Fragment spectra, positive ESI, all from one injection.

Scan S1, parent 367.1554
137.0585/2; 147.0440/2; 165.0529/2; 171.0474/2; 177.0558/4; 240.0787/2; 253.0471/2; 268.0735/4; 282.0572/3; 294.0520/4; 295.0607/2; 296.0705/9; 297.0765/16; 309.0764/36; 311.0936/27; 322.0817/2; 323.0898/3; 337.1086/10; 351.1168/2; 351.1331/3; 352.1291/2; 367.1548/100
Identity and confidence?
Ion C22H23O5+, likely [M+H]+ of C22H22O5; structure open. Retention time: 6.9 min.
Assigned peaks: 137.0585 C8H9O2+ | 147.0440 C9H7O2+ | 177.0558 C10H9O3+ | 295.0607 C17H11O5+ | 297.0765 C17H13O5+ | 309.0764 C18H13O5+ | 311.0936 C18H15O5+ | 323.0898 C19H15O5+ | 337.1086 C20H17O5+ | 367.1548 C22H23O5+ precursor

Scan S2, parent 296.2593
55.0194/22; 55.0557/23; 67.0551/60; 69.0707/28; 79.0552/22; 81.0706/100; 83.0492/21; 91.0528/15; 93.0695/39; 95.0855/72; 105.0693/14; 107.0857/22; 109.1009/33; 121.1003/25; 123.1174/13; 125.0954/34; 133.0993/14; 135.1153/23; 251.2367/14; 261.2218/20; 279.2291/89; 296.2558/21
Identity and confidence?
Ion formula C18H34NO2+; adduct and structure open. Retention time: 6.9 min.
Assigned peaks: 55.0194 C3H3O+ | 55.0557 C4H7+ | 67.0551 C5H7+ | 69.0707 C5H9+ | 79.0552 C6H7+ | 81.0706 C6H9+ | 83.0492 C5H7O+ | 93.0695 C7H9+ | 95.0855 C7H11+ | 105.0693 C8H9+ | 107.0857 C8H11+ | 109.1009 C8H13+ | 121.1003 C9H13+ | 123.1174 C9H15+ | 125.0954 C8H13O+ | 251.2367 C17H31O+ | 261.2218 C18H29O+ | 296.2558 C18H34NO2+ precursor

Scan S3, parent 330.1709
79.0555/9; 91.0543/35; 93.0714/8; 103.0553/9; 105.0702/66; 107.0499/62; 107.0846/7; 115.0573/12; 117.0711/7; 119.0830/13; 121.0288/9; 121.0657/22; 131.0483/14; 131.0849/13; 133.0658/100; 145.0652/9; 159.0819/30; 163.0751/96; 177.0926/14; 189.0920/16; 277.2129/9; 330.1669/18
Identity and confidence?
C19H20O4, [M+NH4]+: 2,2`-{Methylenebis[(4,1-phenylene)oxymethylene]}bis(oxirane) or an isomer (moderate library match). c1cc(OCC2CO2)ccc1Cc1ccc(OCC2CO2)cc1. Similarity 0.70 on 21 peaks. Retention time: 7.0 min.
Assigned peaks: 79.0555 C6H7+ | 91.0543 C7H7+ | 93.0714 C7H9+ | 103.0553 C8H7+ | 107.0499 C7H7O+ | 117.0711 C9H9+ | 121.0657 C8H9O+ | 133.0658 C9H9O+ | 145.0652 C10H9O+ | 159.0819 C11H11O+ | 163.0751 C10H11O2+ | 189.0920 C12H13O2+ | 330.1669 C19H24NO4+ precursor

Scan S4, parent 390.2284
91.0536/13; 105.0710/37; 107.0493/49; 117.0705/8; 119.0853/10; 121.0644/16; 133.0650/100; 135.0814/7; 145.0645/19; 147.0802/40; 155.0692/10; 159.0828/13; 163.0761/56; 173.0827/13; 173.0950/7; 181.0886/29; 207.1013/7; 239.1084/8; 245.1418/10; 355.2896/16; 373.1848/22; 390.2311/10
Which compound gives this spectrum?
Ion formula C22H32NO5+; adduct and structure open. Retention time: 7.0 min.
Assigned peaks: 91.0536 C7H7+ | 105.0710 C8H9+ | 107.0493 C7H7O+ | 117.0705 C9H9+ | 119.0853 C9H11+ | 121.0644 C8H9O+ | 133.0650 C9H9O+ | 135.0814 C9H11O+ | 145.0645 C10H9O+ | 147.0802 C10H11O+ | 155.0692 C8H11O3+ | 163.0761 C10H11O2+ | 173.0827 C8H13O4+ | 173.0950 C12H13O+ | 207.1013 C12H15O3+ | 390.2311 C22H32NO5+ precursor

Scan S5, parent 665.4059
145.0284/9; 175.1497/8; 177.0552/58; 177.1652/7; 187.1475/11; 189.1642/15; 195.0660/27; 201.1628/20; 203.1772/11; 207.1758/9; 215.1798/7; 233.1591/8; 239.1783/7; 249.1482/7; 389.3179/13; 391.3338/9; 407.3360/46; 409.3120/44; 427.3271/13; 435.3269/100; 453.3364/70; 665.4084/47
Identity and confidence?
Ion C40H57O8+, likely [M+H]+ of C40H56O8; structure open. Likely class: Prenol lipids. Retention time: 7.0 min.
Candidates for C40H56O8 [M+H]+, with the chance of each: 3-O-trans-Feruloyleuscaphic acid, COc1cc(C=CC(=O)OC2C(O)CC3(C)C(CCC4(C)C3CC=C3C5C(C(=O)O)(CCC(C)C5(C)O)CCC34C)C2(C)C)ccc1O: 0.08 | COc1cc(C=CC(=O)OCC2(C)C(O)CCC3(C)C2CCC2(C)C3CC=C3C4C(C(=O)O)(CCC(C)C4(C)O)CCC32C)ccc1O: 0.04 | not listed: 0.88
Assigned peaks: 145.0284 C9H5O2+ | 175.1497 C13H19+ | 177.0552 C10H9O3+ | 177.1652 C13H21+ | 187.1475 C14H19+ | 189.1642 C14H21+ | 195.0660 C10H11O4+ | 201.1628 C15H21+ | 207.1758 C14H23O+ | 215.1798 C16H23+ | 239.1783 C18H23+ | 249.1482 C15H21O3+ | 389.3179 C29H41+ | 391.3338 C29H43+ | 407.3360 C22H47O6+ | 409.3120 C28H41O2+ | 435.3269 C30H43O2+ | 453.3364 C30H45O3+ | 665.4084 C40H57O8+ precursor

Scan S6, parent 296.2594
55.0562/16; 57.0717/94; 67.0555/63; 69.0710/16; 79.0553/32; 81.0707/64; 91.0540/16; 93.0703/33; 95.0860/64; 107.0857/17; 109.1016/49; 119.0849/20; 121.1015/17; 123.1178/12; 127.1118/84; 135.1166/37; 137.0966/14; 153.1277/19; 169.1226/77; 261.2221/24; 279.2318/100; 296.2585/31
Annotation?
Ion formula C18H34NO2+; adduct and structure open. Retention time: 7.0 min.
Assigned peaks: 67.0555 C5H7+ | 69.0710 C5H9+ | 79.0553 C6H7+ | 81.0707 C6H9+ | 91.0540 C7H7+ | 93.0703 C7H9+ | 95.0860 C7H11+ | 107.0857 C8H11+ | 109.1016 C8H13+ | 119.0849 C9H11+ | 121.1015 C9H13+ | 123.1178 C9H15+ | 127.1118 C8H15O+ | 135.1166 C10H15+ | 137.0966 C9H13O+ | 153.1277 C10H17O+ | 169.1226 C10H17O2+ | 261.2221 C18H29O+ | 279.2318 C18H31O2+ | 296.2585 C18H34NO2+ precursor

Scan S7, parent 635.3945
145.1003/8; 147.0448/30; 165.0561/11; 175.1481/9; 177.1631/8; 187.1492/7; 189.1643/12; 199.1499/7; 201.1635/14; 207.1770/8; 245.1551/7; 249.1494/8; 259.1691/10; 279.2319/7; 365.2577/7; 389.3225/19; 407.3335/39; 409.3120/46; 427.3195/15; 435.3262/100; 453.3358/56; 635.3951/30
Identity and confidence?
Ion C39H55O7+, likely [M+H]+ of C39H54O7; structure open. Likely class: Prenol lipids. Retention time: 7.0 min.
Assigned peaks: 145.1003 C11H13+ | 147.0448 C9H7O2+ | 165.0561 C9H9O3+ | 175.1481 C13H19+ | 177.1631 C13H21+ | 187.1492 C14H19+ | 189.1643 C14H21+ | 199.1499 C15H19+ | 201.1635 C15H21+ | 245.1551 C16H21O2+ | 249.1494 C15H21O3+ | 259.1691 C17H23O2+ | 279.2319 C18H31O2+ | 365.2577 C18H37O7+ | 389.3225 C29H41+ | 407.3335 C29H43O+ | 409.3120 C28H41O2+ | 427.3195 C28H43O3+ | 435.3262 C30H43O2+ | 453.3358 C30H45O3+ | 635.3951 C39H55O7+ precursor

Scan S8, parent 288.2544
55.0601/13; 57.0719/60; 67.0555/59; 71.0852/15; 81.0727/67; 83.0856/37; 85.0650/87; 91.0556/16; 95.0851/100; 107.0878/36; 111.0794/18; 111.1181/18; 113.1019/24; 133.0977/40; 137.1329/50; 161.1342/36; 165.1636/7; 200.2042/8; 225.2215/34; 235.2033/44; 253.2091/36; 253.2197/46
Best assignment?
Ion formula C16H34NO3+; adduct and structure open. Retention time: 7.1 min.
Assigned peaks: 67.0555 C5H7+ | 71.0852 C5H11+ | 83.0856 C6H11+ | 85.0650 C5H9O+ | 91.0556 C7H7+ | 95.0851 C7H11+ | 111.0794 C7H11O+ | 111.1181 C8H15+ | 137.1329 C10H17+ | 225.2215 C15H29O+

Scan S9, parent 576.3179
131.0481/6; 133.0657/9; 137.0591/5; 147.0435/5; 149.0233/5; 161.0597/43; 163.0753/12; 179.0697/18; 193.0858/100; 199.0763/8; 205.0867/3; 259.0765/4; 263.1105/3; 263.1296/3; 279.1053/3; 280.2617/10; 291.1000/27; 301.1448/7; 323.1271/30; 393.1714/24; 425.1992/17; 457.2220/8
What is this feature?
Ion C31H46NO9+, likely [M+NH4]+ of C31H42O9; structure open. Retention time: 7.1 min.
Candidates for C31H42O9 [M+NH4]+, with the chance of each: COc1cc(C(OC)C(COC(=O)CC(C)C)Oc2ccc(C=CCOC(=O)CC(C)C)cc2OC)ccc1O: 0.13 | not listed: 0.87
Assigned peaks: 131.0481 C9H7O+ | 133.0657 C9H9O+ | 137.0591 C8H9O2+ | 147.0435 C9H7O2+ | 149.0233 C8H5O3+ | 161.0597 C10H9O2+ | 163.0753 C10H11O2+ | 179.0697 C10H11O3+ | 193.0858 C11H13O3+ | 199.0763 C13H11O2+ | 280.2617 C18H34NO+ | 291.1000 C19H15O3+ | 301.1448 C18H21O4+ | 457.2220 C26H33O7+

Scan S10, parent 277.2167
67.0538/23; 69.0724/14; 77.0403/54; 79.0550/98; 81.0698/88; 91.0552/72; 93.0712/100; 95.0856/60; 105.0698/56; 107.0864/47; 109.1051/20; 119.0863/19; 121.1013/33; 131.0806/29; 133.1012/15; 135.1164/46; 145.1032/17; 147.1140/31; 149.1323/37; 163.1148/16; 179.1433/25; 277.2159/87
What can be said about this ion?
Ion formula C18H29O2+; adduct and structure open. Retention time: 7.2 min.
Assigned peaks: 67.0538 C5H7+ | 77.0403 C6H5+ | 79.0550 C6H7+ | 81.0698 C6H9+ | 91.0552 C7H7+ | 93.0712 C7H9+ | 95.0856 C7H11+ | 105.0698 C8H9+ | 107.0864 C8H11+ | 119.0863 C9H11+ | 121.1013 C9H13+ | 133.1012 C10H13+ | 135.1164 C10H15+ | 149.1323 C11H17+ | 179.1433 C12H19O+ | 277.2159 C18H29O2+ precursor

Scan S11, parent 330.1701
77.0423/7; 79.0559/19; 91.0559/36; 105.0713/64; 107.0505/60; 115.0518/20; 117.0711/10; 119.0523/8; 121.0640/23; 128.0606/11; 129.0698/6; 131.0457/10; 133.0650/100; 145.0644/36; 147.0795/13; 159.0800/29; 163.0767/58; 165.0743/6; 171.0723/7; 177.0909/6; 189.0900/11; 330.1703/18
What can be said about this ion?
[M+NH4]+ of C19H20O4. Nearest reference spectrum 2,2`-{Methylenebis[(4,1-phenylene)oxymethylene]}bis(oxirane), c1cc(OCC2CO2)ccc1Cc1ccc(OCC2CO2)cc1; the fit is partial, so an isomer is as likely. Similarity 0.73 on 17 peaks. Retention time: 7.2 min.
Assigned peaks: 79.0559 C6H7+ | 91.0559 C7H7+ | 107.0505 C7H7O+ | 117.0711 C9H9+ | 121.0640 C8H9O+ | 129.0698 C10H9+ | 133.0650 C9H9O+ | 145.0644 C10H9O+ | 147.0795 C10H11O+ | 159.0800 C11H11O+ | 163.0767 C10H11O2+ | 189.0900 C12H13O2+ | 330.1703 C19H24NO4+ precursor

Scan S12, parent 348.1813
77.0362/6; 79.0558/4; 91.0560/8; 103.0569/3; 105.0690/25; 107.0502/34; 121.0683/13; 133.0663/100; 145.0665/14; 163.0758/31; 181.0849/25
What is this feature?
Ion C19H26NO5+, likely [M+NH4]+ of C19H22O5; structure open. Retention time: 7.2 min.
Assigned peaks: 79.0558 C6H7+ | 105.0690 C8H9+ | 107.0502 C7H7O+ | 133.0663 C9H9O+ | 145.0665 C10H9O+ | 163.0758 C10H11O2+ | 181.0849 C10H13O3+

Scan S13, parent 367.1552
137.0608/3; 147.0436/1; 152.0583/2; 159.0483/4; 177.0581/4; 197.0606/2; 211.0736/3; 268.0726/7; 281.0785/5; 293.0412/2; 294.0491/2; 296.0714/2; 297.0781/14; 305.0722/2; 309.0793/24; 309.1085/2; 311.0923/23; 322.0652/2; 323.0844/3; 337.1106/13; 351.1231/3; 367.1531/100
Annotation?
Ion C22H23O5+, likely [M+H]+ of C22H22O5; structure open. Retention time: 7.2 min.
Assigned peaks: 137.0608 C8H9O2+ | 147.0436 C9H7O2+ | 197.0606 C13H9O2+ | 297.0781 C17H13O5+ | 309.0793 C18H13O5+ | 311.0923 C18H15O5+ | 337.1106 C20H17O5+ | 351.1231 C21H19O5+ | 367.1531 C22H23O5+ precursor

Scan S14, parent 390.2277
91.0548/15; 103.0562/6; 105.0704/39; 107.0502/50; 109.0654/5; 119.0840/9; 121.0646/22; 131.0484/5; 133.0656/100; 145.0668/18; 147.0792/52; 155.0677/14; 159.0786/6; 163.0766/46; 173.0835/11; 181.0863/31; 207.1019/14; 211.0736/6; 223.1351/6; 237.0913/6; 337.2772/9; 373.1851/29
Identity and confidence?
Ion formula C22H32NO5+; adduct and structure open. Retention time: 7.2 min.
Assigned peaks: 91.0548 C7H7+ | 105.0704 C8H9+ | 107.0502 C7H7O+ | 109.0654 C7H9O+ | 121.0646 C8H9O+ | 131.0484 C9H7O+ | 133.0656 C9H9O+ | 147.0792 C10H11O+ | 163.0766 C10H11O2+ | 181.0863 C10H13O3+ | 207.1019 C12H15O3+ | 223.1351 C13H19O3+

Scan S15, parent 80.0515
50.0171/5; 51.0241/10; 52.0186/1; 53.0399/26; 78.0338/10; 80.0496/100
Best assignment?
Ion formula C5H6N+; adduct and structure open. Likely class: Pyridines and derivatives. Retention time: 7.2 min.
Assigned peaks: 51.0241 C4H3+ | 53.0399 C4H5+ | 80.0496 C5H6N+ precursor

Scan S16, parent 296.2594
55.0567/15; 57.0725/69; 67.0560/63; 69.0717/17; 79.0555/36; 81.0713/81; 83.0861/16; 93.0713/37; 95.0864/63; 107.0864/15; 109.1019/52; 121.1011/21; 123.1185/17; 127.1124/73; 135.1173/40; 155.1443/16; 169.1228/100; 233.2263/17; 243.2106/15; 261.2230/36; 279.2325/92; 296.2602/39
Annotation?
Ion formula C18H34NO2+; adduct and structure open. Retention time: 7.3 min.
Assigned peaks: 79.0555 C6H7+ | 81.0713 C6H9+ | 83.0861 C6H11+ | 93.0713 C7H9+ | 95.0864 C7H11+ | 107.0864 C8H11+ | 109.1019 C8H13+ | 121.1011 C9H13+ | 123.1185 C9H15+ | 127.1124 C8H15O+ | 135.1173 C10H15+ | 155.1443 C10H19O+ | 169.1228 C10H17O2+ | 233.2263 C17H29+ | 243.2106 C18H27+ | 261.2230 C18H29O+ | 279.2325 C18H31O2+ | 296.2602 C18H34NO2+ precursor

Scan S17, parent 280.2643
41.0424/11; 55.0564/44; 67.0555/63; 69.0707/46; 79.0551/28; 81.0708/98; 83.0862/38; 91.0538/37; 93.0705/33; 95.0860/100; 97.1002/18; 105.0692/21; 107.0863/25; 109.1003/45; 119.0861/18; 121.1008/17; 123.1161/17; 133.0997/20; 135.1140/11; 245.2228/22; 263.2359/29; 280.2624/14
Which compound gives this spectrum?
Ion formula C18H34NO+; adduct and structure open. Likely class: Fatty Acyls. Retention time: 7.3 min.
Assigned peaks: 67.0555 C5H7+ | 69.0707 C5H9+ | 79.0551 C6H7+ | 81.0708 C6H9+ | 83.0862 C6H11+ | 91.0538 C7H7+ | 93.0705 C7H9+ | 95.0860 C7H11+ | 97.1002 C7H13+ | 105.0692 C8H9+ | 107.0863 C8H11+ | 109.1003 C8H13+ | 119.0861 C9H11+ | 121.1008 C9H13+ | 123.1161 C9H15+ | 263.2359 C18H31O+ | 280.2624 C18H34NO+ precursor

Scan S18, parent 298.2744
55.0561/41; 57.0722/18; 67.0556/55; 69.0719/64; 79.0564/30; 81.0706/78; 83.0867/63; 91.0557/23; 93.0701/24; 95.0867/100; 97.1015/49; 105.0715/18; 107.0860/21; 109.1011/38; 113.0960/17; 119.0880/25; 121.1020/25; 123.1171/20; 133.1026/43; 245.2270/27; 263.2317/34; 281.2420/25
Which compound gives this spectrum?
Ion formula C18H36NO2+; adduct and structure open. Retention time: 7.3 min.
Assigned peaks: 67.0556 C5H7+ | 81.0706 C6H9+ | 83.0867 C6H11+ | 91.0557 C7H7+ | 93.0701 C7H9+ | 95.0867 C7H11+ | 97.1015 C7H13+ | 105.0715 C8H9+ | 107.0860 C8H11+ | 109.1011 C8H13+ | 113.0960 C7H13O+ | 121.1020 C9H13+ | 123.1171 C9H15+ | 133.1026 C10H13+ | 245.2270 C18H29+

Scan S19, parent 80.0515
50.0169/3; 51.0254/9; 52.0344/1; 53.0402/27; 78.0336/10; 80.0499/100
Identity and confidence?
Ion formula C5H6N+; adduct and structure open. Likely class: Pyridines and derivatives. Retention time: 7.3 min.
Assigned peaks: 53.0402 C4H5+ | 80.0499 C5H6N+ precursor

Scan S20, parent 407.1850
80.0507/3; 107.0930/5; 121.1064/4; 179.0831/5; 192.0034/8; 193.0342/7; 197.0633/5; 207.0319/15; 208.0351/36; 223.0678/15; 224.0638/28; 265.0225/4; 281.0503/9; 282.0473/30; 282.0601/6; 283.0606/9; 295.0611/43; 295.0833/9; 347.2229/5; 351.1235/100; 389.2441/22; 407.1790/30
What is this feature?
Ion C25H27O5+, likely [M+H]+ of C25H26O5; structure open. Retention time: 7.4 min.
Assigned peaks: 283.0606 C16H11O5+ | 295.0611 C17H11O5+ | 351.1235 C21H19O5+

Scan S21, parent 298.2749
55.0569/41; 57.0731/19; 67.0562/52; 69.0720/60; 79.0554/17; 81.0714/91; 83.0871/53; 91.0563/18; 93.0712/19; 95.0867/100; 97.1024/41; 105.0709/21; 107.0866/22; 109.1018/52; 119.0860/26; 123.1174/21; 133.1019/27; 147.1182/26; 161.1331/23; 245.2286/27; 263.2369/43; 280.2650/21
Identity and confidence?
Ion formula C18H36NO2+; adduct and structure open. Retention time: 7.4 min.
Assigned peaks: 79.0554 C6H7+ | 81.0714 C6H9+ | 83.0871 C6H11+ | 93.0712 C7H9+ | 95.0867 C7H11+ | 97.1024 C7H13+ | 105.0709 C8H9+ | 107.0866 C8H11+ | 109.1018 C8H13+ | 119.0860 C9H11+ | 123.1174 C9H15+ | 133.1019 C10H13+ | 147.1182 C11H15+ | 161.1331 C12H17+ | 245.2286 C18H29+ | 263.2369 C18H31O+ | 280.2650 C18H34NO+

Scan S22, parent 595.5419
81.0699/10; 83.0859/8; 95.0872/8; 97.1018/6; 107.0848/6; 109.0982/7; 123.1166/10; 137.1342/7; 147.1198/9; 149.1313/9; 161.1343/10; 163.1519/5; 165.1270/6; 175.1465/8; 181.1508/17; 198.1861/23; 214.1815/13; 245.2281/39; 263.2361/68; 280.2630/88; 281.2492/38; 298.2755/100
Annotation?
Ion formula C36H71N2O4+; adduct and structure open. Retention time: 7.4 min.
Assigned peaks: 81.0699 C6H9+ | 83.0859 C6H11+ | 95.0872 C7H11+ | 97.1018 C7H13+ | 107.0848 C8H11+ | 123.1166 C9H15+ | 137.1342 C10H17+ | 149.1313 C11H17+ | 161.1343 C12H17+ | 165.1270 C11H17O+ | 198.1861 C12H24NO+ | 214.1815 C12H24NO2+ | 245.2281 C18H29+ | 280.2630 C18H34NO+ | 281.2492 C18H33O2+ | 298.2755 C18H36NO2+

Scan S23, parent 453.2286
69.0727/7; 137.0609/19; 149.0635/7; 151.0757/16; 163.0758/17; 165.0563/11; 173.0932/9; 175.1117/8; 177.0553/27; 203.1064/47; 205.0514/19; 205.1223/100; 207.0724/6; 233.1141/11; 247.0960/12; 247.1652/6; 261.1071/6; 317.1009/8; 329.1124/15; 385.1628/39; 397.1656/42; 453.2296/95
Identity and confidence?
Ion C27H33O6+, likely [M+H]+ of C27H32O6; structure open. Likely class: Isoflavonoids. Retention time: 7.4 min.
Assigned peaks: 137.0609 C8H9O2+ | 151.0757 C9H11O2+ | 163.0758 C10H11O2+ | 165.0563 C9H9O3+ | 175.1117 C12H15O+ | 177.0553 C10H9O3+ | 203.1064 C13H15O2+ | 205.0514 C11H9O4+ | 205.1223 C13H17O2+ | 247.0960 C14H15O4+ | 317.1009 C17H17O6+ | 385.1628 C22H25O6+ | 397.1656 C23H25O6+ | 453.2296 C27H33O6+ precursor

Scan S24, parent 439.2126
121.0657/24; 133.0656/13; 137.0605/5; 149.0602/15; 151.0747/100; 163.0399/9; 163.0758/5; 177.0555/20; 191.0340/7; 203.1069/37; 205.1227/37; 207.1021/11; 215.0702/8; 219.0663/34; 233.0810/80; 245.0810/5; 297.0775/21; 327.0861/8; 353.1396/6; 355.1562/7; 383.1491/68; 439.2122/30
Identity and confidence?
Ion C26H31O6+, likely [M+H]+ of C26H30O6; structure open. Retention time: 7.4 min.
Assigned peaks: 121.0657 C8H9O+ | 133.0656 C9H9O+ | 137.0605 C8H9O2+ | 149.0602 C9H9O2+ | 151.0747 C9H11O2+ | 163.0399 C9H7O3+ | 163.0758 C10H11O2+ | 177.0555 C10H9O3+ | 191.0340 C10H7O4+ | 203.1069 C13H15O2+ | 205.1227 C13H17O2+ | 207.1021 C12H15O3+ | 215.0702 C13H11O3+ | 219.0663 C12H11O4+ | 233.0810 C13H13O4+ | 245.0810 C14H13O4+ | 297.0775 C17H13O5+ | 327.0861 C18H15O6+ | 353.1396 C21H21O5+ | 355.1562 C21H23O5+ | 383.1491 C22H23O6+ | 439.2122 C26H31O6+ precursor

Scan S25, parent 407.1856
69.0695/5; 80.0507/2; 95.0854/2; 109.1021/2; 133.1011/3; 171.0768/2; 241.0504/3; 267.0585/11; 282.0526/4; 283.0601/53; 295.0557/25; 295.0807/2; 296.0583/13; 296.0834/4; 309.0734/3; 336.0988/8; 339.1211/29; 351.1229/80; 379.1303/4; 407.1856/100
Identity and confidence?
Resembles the [M+H]+ spectrum of Erysubin F (CC(C)=CCc1cc(-c2coc3c(CC=C(C)C)c(O)ccc3c2=O)ccc1O, m/z 391.1904); the precursor differs by +O. That gives C25H26O5 ([M+H]+). Likely change: an extra oxygen (hydroxylated or oxidized form). The link is tentative. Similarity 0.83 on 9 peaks. Retention time: 7.5 min.
Assigned peaks: 69.0695 C5H9+ | 283.0601 C16H11O5+ | 339.1211 C20H19O5+ | 351.1229 C21H19O5+ | 407.1856 C25H27O5+ precursor

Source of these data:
Source given for the study: unidentified soil organisms
Instrument: TripleTOF 5600
Run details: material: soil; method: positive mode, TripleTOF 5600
Study: Nitrogen deposition soil samples
Repository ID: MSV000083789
